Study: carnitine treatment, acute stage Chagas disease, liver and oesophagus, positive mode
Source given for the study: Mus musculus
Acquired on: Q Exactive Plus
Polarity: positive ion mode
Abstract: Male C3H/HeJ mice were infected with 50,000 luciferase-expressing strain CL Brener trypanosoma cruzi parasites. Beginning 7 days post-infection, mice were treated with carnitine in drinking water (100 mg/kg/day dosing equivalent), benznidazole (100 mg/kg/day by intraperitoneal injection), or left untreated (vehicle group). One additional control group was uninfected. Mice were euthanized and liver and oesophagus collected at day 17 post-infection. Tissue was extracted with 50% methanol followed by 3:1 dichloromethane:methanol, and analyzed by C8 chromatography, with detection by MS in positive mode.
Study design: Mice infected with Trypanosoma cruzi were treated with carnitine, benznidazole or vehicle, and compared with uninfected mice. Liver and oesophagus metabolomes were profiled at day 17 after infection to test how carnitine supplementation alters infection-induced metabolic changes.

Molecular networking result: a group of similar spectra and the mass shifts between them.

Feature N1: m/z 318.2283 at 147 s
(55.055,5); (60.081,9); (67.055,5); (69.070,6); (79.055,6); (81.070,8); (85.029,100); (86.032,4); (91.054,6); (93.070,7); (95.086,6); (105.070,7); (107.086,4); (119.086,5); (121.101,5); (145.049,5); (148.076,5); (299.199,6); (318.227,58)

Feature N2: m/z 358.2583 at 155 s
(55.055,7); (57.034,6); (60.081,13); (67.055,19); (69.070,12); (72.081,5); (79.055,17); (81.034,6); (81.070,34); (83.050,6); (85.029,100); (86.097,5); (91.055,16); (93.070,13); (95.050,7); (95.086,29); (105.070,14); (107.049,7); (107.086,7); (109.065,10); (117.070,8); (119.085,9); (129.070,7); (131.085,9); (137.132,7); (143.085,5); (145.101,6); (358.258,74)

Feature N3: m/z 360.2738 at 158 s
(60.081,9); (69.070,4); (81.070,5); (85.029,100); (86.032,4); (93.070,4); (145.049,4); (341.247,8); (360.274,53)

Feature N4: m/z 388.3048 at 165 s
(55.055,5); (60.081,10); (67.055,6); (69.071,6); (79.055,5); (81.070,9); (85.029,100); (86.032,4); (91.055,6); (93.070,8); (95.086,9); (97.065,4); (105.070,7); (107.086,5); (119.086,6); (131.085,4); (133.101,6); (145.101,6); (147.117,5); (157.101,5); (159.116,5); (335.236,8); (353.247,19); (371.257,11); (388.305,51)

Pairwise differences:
N3 - N1: 42.046 (+C3H6)
N4 - N1: 70.077 (+C5H10)
N2 - N1: 40.030 (+C3H4)

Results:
N1: [M+H]+ of CAR 9:0;O, C16H31NO5 (rule-based lipid annotation).
N3: CAR 12:0;O, C19H37NO5, [M+H]+; acylcarnitine by its class-specific fragments.
N4: Assigned ions: 85.029 C4H5O2+, 60.081 C3H10N+. acylcarnitine; CAR 14:0;O; C21H41NO5; [M+H]+.
N2: Lipid: CAR 12:1;O (C19H35NO5, [M+H]+). Only the carbons, unsaturation and extra oxygens of the chain are known.
